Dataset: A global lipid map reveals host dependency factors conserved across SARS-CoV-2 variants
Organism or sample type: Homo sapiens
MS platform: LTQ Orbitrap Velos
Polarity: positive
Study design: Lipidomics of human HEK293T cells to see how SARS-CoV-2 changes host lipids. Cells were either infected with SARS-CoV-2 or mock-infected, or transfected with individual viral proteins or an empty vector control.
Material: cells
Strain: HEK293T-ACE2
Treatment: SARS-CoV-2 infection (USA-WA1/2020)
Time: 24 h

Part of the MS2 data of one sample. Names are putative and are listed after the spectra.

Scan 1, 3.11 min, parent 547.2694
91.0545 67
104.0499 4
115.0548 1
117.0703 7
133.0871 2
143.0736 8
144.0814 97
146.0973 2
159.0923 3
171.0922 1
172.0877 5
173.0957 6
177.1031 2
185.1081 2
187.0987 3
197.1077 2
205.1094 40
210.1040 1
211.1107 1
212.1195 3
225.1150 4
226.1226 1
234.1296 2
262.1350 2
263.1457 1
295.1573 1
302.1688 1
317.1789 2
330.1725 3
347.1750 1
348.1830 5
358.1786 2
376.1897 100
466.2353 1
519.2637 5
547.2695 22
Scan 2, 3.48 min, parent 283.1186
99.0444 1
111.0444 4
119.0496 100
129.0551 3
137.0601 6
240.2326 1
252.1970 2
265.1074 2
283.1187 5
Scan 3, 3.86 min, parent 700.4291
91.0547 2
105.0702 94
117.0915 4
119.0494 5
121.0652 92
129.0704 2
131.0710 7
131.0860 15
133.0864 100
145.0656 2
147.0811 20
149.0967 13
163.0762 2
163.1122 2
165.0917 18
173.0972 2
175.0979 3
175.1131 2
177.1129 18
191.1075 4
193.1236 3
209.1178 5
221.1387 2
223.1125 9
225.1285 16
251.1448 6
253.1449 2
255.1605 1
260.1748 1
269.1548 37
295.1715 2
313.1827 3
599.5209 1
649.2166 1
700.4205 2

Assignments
1 (547.2694): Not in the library, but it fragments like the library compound (c1ccc(Cn2cc(CN(Cc3cn(Cc4ccccc4)nn3)Cc3cn(Cc4ccccc4)nn3)nn2)cc1) offset by +15.9949 = +O. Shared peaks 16, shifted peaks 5. That gives C30H30N10O ([M+H]+). Reads as an extra oxygen (hydroxylated or oxidized form). The link is tentative.
Peak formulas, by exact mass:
  m/z 547.2695 C30H31N10O+ precursor
  m/z 376.1897 C20H22N7O+ loss of C10H9N3
  m/z 348.1830 C20H22N5O+ loss of C10H9N5
  m/z 225.1150 C13H13N4+
  m/z 212.1195 C13H14N3+
  m/z 205.1094 C10H13N4O+
  m/z 197.1077 C13H13N2+
  m/z 185.1081 C12H13N2+
  m/z 177.1031 C10H13N2O+
  m/z 172.0877 C10H10N3+
  m/z 171.0922 C11H11N2+
  m/z 159.0923 C10H11N2+
  m/z 146.0973 C10H12N+
  m/z 144.0814 C10H10N+
  m/z 117.0703 C9H9+
  m/z 115.0548 C9H7+
  m/z 104.0499 C7H6N+
  m/z 91.0545 C7H7+
2 (283.1186): Likely formula C14H18O6 ([M+H]+, ion C14H19O6+). Likely class: Benzene and substituted derivatives.
Peak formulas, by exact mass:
  m/z 283.1187 C14H19O6+ precursor
  m/z 137.0601 C8H9O2+ loss of C6H10O4
  m/z 119.0496 C8H7O+ loss of C6H12O5
3 (700.4291): Likely formula C36H58O12 ([M+NH4]+, ion C36H62NO12+).
Peak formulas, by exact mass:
  m/z 269.1548 C18H21O2+
  m/z 251.1448 C18H19O+
  m/z 225.1285 C16H17O+
  m/z 223.1125 C16H15O+
  m/z 209.1178 C12H17O3+
  m/z 177.1129 C8H17O4+
  m/z 165.0917 C10H13O2+
  m/z 149.0967 C10H13O+
  m/z 147.0811 C10H11O+
  m/z 133.0864 C6H13O3+
  m/z 131.0860 C10H11+
  m/z 131.0710 C6H11O3+
  m/z 121.0652 C8H9O+
  m/z 119.0494 C8H7O+
  m/z 105.0702 C8H9+
